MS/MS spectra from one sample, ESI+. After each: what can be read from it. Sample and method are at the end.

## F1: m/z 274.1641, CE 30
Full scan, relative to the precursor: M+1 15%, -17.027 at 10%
(88.076 7)  (101.060 37)(C5H9O2+)  (109.066 15)(C7H9O+)  (111.081 50)(C7H11O+)  (113.060 83)(C6H9O2+)  (125.095 4)  (147.118 10)(C11H15+)  (151.112 9)(C10H15O+)  (169.122 28)(C10H17O2+)  (175.112 15)(C12H15O+)  (183.138 12)(C11H19O2+)  (193.121 92)  (194.126 5)  (203.105 14)  (211.134 49)(C12H19O3+)  (221.117 64)(C13H17O3+)  (239.128 100)(C13H19O4+)  (240.131 7)  (257.138 17)
What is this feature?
Ion C13H24NO5+, likely [M+NH4]+ of C13H20O5; structure open. RT 8.0 min.
Possible structures for C13H20O5 [M+NH4]+ (probability): CC1CC(C)(C2OC(=O)C(C)C(O)C2C)OC1=O 0.37 | CC(=O)C1(C)CC2(O)CC(C)(C(C)=O)OC2(C)O1 0.08 | other 0.55

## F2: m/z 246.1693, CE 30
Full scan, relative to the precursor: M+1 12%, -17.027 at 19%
(56.075 23)  (58.066 54)  (72.082 43)  (86.097 36)  (93.070 26)(C7H9+)  (96.873 25)  (100.076 26)  (101.059 34)(C5H9O2+)  (109.066 58)(C7H9O+)  (111.044 32)(C6H7O2+)  (121.101 31)(C9H13+)  (123.082 25)(C8H11O+)  (146.118 39)  (147.118 45)(C11H15+)  (169.087 100)(C9H13O3+)  (183.103 68)(C10H15O3+)  (183.911 43)  (191.023 27)  (193.124 45)(C12H17O2+)  (201.139 28)  (211.134 47)(C12H19O3+)
Annotation?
The ion is C12H24NO4+. RT 8.1 min.

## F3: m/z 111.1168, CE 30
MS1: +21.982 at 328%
(55.055 24)(C4H7+)  (69.071 100)(C5H9+)  (69.906 16)  (83.086 5)(C6H11+)  (93.071 6)
Annotation?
The ion is C8H15+. RT 8.1 min.

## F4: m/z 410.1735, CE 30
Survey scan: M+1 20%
(56.050 5)(C3H6N+)  (57.070 4)(C4H9+)  (70.066 100)(C4H8N+)  (119.052 4)(C5H11OS+)  (129.102 8)(C6H13N2O+)  (133.068 6)(C6H13OS+)  (153.103 41)(C8H13N2O+)  (176.038 7)(C6H10NO3S+)  (181.098 29)(C9H13N2O2+)  (199.109 7)(C9H15N2O3+)  (217.100 9)(C9H17N2O2S+)  (221.092 9)(C11H13N2O3+)  (245.095 48)  (249.125 31)(C13H17N2O3+)  (267.117 8)(C13H19N2O2S+)  (277.121 11)(C17H15N3O+•)  (295.112 7)(C14H19N2O3S+)  (297.259 11)  (298.263 4)  (313.121 30)  (314.126 4)  (346.174 23)  (410.177 10)(C19H28N3O5S+ precursor)
Annotation?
Ion C19H28N3O5S+, likely [M+H]+ of C19H27N3O5S; structure open. Likely class: Polypeptides. RT 8.1 min.
Possible structures for C19H27N3O5S [M+H]+ (probability): CS(=O)CCC(NC(=O)C1CCCN1)C(=O)NC(Cc1ccccc1)C(=O)O (in silico) 0.22 | other 0.78

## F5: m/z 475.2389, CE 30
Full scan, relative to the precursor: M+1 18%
(72.082 7)(C4H10N+)  (102.055 8)(C4H8NO2+)  (132.102 12)(C6H14NO2+)  (187.108 100)(C8H15N2O3+)  (197.128 22)  (215.102 29)  (225.122 5)  (243.134 52)
What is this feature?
The ion is C20H35N4O9+. Likely class: Polypeptides. RT 8.2 min.

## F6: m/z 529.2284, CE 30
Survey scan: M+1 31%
(84.045 9)(C4H6NO+)  (102.055 50)(C4H8NO2+)  (120.081 100)(C8H10N+)  (121.085 4)  (162.092 9)(C10H12NO+)  (166.087 46)(C9H12NO2+)  (189.087 29)(C7H13N2O4+)  (199.071 20)(C8H11N2O4+)  (207.113 35)(C11H15N2O2+)  (217.097 49)(C12H13N2O2+)  (231.114 35)(C13H15N2O2+)  (235.107 14)  (277.116 59)(C9H17N4O6+)  (278.121 5)  (346.138 8)
What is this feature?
Ion C26H33N4O8+, likely [M+H]+ of C26H32N4O8; structure open. Likely class: Polypeptides. RT 8.3 min.
Possible structures for C26H32N4O8 [M+H]+ (probability): NC(Cc1ccccc1)C(=O)NC(CO)C(=O)NC(CCC(=O)O)C(=O)NC(Cc1ccccc1)C(=O)O (in silico) 0.07 | NC(CCC(=O)O)C(=O)NC(Cc1ccccc1)C(=O)NC(CO)C(=O)NC(Cc1ccccc1)C(=O)O (in silico) 0.04 | NC(Cc1ccccc1)C(=O)NC(CCC(=O)O)C(=O)NC(CO)C(=O)NC(Cc1ccccc1)C(=O)O (in silico) 0.03 | other 0.86

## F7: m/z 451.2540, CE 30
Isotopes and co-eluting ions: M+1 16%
(56.050 5)(C3H6N+)  (58.066 14)(C3H8N+)  (71.086 5)(C5H11+)  (74.061 79)(C3H8NO+)  (86.097 69)(C5H12N+)  (115.079 5)  (120.081 17)(C8H10N+)  (140.144 4)(C9H18N+)  (145.098 13)(C6H13N2O2+)  (157.134 55)(C8H17N2O+)  (166.087 100)(C9H12NO2+)  (173.091 37)  (185.128 92)(C9H17N2O2+)  (203.118 10)(C12H15N2O+)  (221.130 10)(C12H17N2O2+)  (241.154 8)  (249.124 41)(C13H17N2O3+)  (267.135 93)(C13H19N2O4+)  (277.117 31)  (286.175 15)  (320.163 57)  (333.879 5)  (339.890 5)  (390.206 7)
Identity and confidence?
Ion C22H35N4O6+, likely [M+H]+ of C22H34N4O6; structure open. RT 8.3 min.

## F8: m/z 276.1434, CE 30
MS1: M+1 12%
(70.952 5)  (111.081 13)(C7H11O+)  (125.096 12)(C8H13O+)  (153.092 12)(C9H13O2+)  (171.102 100)(C9H15O3+)  (181.087 8)(C10H13O3+)  (199.095 11)  (213.112 5)  (235.169 4)  (241.107 29)(C12H17O5+)
Best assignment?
Ion C12H22NO6+, likely [M+NH4]+ of C12H18O6; structure open. RT 8.3 min.

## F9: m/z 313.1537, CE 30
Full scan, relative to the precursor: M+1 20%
(120.081 100)(C8H10N+)  (121.085 4)  (166.087 9)(C9H12NO2+)
What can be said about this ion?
[M+H]+ of C18H20N2O3: Phe-Phe, NC(Cc1ccccc1)C(=O)NC(Cc1ccccc1)C(=O)O, or an isomer much like it. Likely class: Carboxylic acids and derivatives. RT 8.4 min.
Possible structures for C18H20N2O3 [M+H]+ (probability): Phe-Phe, NC(Cc1ccccc1)C(=O)NC(Cc1ccccc1)C(=O)O 0.95 | other 0.05

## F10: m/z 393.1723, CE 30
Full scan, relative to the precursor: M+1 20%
(237.083 7)  (251.087 5)(C17H12FO+)  (292.125 46)(C18H15FN3+)  (293.127 4)  (329.178 4)(C18H22FN4O+)  (349.187 100)  (350.185 13)  (375.164 12)(C19H21F2N4O2+)  (393.176 68)(C19H23F2N4O3+ precursor)
What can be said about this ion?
C19H22F2N4O3, seen as [M+H]+. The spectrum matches Sparfloxacin, CC1CN(c2c(F)c(N)c3c(=O)c(C(=O)O)cn(C4CC4)c3c2F)CC(C)N1 (MSI level 2). (Organoheterocyclic compounds > Quinolines and derivatives). RT 8.4 min.

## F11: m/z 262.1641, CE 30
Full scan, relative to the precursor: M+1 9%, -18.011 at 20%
(57.035 17)(C3H5O+)  (58.066 11)  (84.960 19)  (99.081 100)(C6H11O+)  (107.086 11)(C8H11+)  (109.066 20)(C7H9O+)  (111.081 14)(C7H11O+)  (113.060 54)(C6H9O2+)  (117.055 26)(C5H9O3+)  (121.101 10)(C9H13+)  (123.080 12)(C8H11O+)  (125.097 11)(C8H13O+)  (127.076 94)(C7H11O2+)  (139.111 14)(C9H15O+)  (149.096 17)(C10H13O+)  (158.899 9)  (167.107 33)(C10H15O2+)  (174.901 19)  (177.091 30)(C11H13O2+)  (179.118 17)  (185.081 26)(C9H13O4+)  (192.910 18)  (209.117 11)(C12H17O3+)  (215.913 14)  (238.918 12)  (248.902 13)
Identity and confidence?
Ion C12H24NO5+, likely [M+NH4]+ of C12H20O5; structure open. RT 8.4 min.

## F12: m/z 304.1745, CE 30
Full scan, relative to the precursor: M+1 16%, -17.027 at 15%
(65.900 14)  (69.071 22)(C5H9+)  (88.076 19)(C4H10NO+)  (99.044 13)(C5H7O2+)  (106.095 14)  (110.041 11)  (111.118 100)(C8H15+)  (144.102 32)(C7H14NO2+)  (169.085 23)  (179.065 13)  (209.117 13)(C12H17O3+)  (213.188 13)  (234.899 13)  (255.860 12)  (257.189 17)  (276.741 13)
Which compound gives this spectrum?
The ion is C14H26NO6+. RT 8.5 min.

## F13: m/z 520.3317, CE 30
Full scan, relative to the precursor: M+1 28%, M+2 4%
(87.045 8)(C4H7O2+)  (89.060 100)(C4H9O2+ from *CCOCCO)  (133.087 60)(C6H13O3+ from *CCOCCOCCO)  (177.111 10)
Identity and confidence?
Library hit: undecaethylene glycol; C22H46O12; [M+NH4]+; C(COCCOCCOCCOCCO)OCCOCCOCCOCCOCCOCCO. (Organic oxygen compounds / Organooxygen compounds). RT 8.6 min.

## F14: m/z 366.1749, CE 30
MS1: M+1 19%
(111.044 14)(C6H7O2+)  (129.055 17)(C6H9O3+)  (185.081 22)(C9H13O4+)  (203.093 100)(C9H15O5+)  (204.096 7)  (331.141 6)  (340.819 5)
Identity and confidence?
Ion C15H28NO9+, likely [M+NH4]+ of C15H24O9; structure open. RT 8.6 min.
Possible structures for C15H24O9 [M+NH4]+ (probability): O=C(O)CCCCC(=O)OCC(CO)OC(=O)CCCCC(=O)O 0.30 | O=C(O)CCCCC(=O)OCC(O)COC(=O)CCCCC(=O)O (in silico) 0.10 | other 0.60

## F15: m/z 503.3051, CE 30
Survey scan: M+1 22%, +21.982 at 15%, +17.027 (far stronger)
(87.045 6)(C4H7O2+)  (89.061 100)(C4H9O2+ from *CCOCCO)  (133.086 36)(C6H13O3+ from *CCOCCOCCO)  (177.113 4)(C8H17O4+ from *CCOCCOCCOCCO)
Annotation?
Putatively undecaethylene glycol (C22H46O12, [M+H]+): OCCOCCOCCOCCOCCOCCOCCOCCOCCOCCOCCO. (Organic oxygen compounds / Organooxygen compounds). RT 8.6 min.

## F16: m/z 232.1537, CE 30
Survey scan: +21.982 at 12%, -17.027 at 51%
(57.035 20)(C3H5O+)  (58.066 22)  (70.096 25)  (83.086 9)(C6H11+)  (95.086 21)(C7H11+)  (97.065 77)(C6H9O+)  (99.044 100)(C5H7O2+)  (107.086 16)(C8H11+)  (109.103 13)(C8H13+)  (111.081 17)(C7H11O+)  (115.075 19)(C6H11O2+)  (123.080 50)(C8H11O+)  (133.101 11)(C10H13+)  (143.067 9)  (151.112 14)(C10H15O+)  (157.087 26)(C8H13O3+)  (158.027 18)  (169.085 17)  (174.129 56)  (186.090 25)  (189.140 46)  (214.181 13)
Identity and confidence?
The ion is C11H22NO4+. RT 8.7 min.

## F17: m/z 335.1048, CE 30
(114.038 11)(C5H8NS+)  (115.075 4)  (160.043 100)(C6H10NO2S+)  (176.071 90)(C10H10NO2+)  (177.075 5)  (217.064 7)  (335.109 6)(C16H19N2O4S+ precursor)
Best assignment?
[M+H]+ of Penicillin G (C16H18N2O4S); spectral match. CC1(C)SC2C(NC(=O)Cc3ccccc3)C(=O)N2C1C(=O)O. Class: Organic acids and derivatives > Carboxylic acids and derivatives. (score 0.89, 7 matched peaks). RT 8.8 min.

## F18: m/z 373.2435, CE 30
(57.071 15)(C4H9+)  (61.011 4)  (71.086 16)(C5H11+)  (75.027 8)  (85.102 11)(C6H13+)  (86.097 100)(C5H12N+)  (93.038 5)  (117.074 8)  (131.118 45)(C6H15N2O+)  (197.128 5)  (208.097 7)  (225.125 14)(C11H17N2O3+)  (242.151 34)(C11H20N3O3+)  (243.133 16)  (260.159 5)
What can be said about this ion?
Ion C17H33N4O5+, likely [M+H]+ of C17H32N4O5; structure open. RT 8.8 min.

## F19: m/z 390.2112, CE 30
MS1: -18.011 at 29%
(53.010 6)  (57.071 9)(C4H9+)  (71.086 7)(C5H11+)  (88.076 13)  (97.065 7)(C6H9O+)  (101.060 13)(C5H9O2+)  (101.898 7)  (109.066 22)(C7H9O+)  (111.044 14)(C6H7O2+)  (115.075 7)(C6H11O2+)  (121.101 7)(C9H13+)  (123.080 11)(C8H11O+)  (149.023 66)(C8H5O3+)  (153.090 7)  (169.087 100)(C9H13O3+)  (191.106 10)  (207.102 7)(C12H15O3+)  (249.148 11)  (269.171 7)  (310.712 7)
Best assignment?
The ion is C18H32NO8+. RT 8.9 min.

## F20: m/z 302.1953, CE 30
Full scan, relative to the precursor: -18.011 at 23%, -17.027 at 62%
(57.071 72)(C4H9+)  (58.066 100)(C3H8N+)  (71.086 77)(C5H11+)  (75.027 36)  (85.102 46)(C6H13+)  (88.076 38)(C4H10NO+)  (115.109 26)  (123.080 34)(C8H11O+)  (140.143 85)  (167.070 43)  (169.085 25)  (177.129 29)(C12H17O+)  (179.143 52)  (194.154 81)(C12H20NO+)  (196.171 33)(C12H22NO+)  (221.117 28)(C13H17O3+)  (239.128 39)(C13H19O4+)  (249.114 26)  (293.723 26)
Which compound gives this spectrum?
The ion is C15H28NO5+. RT 8.9 min.

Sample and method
Organism: Homo sapiens
MS platform: Agilent 6545 QTOF
Sample: strain: MDA-MB-231; genotype: control (empty vector); extract: 80% methanol; material: breast cancer cells; chromatography: Reversed phase; Agilent InfityLab Poroshell 120 SB-C18 (100 x 2.1mm, 2.7um)
Title: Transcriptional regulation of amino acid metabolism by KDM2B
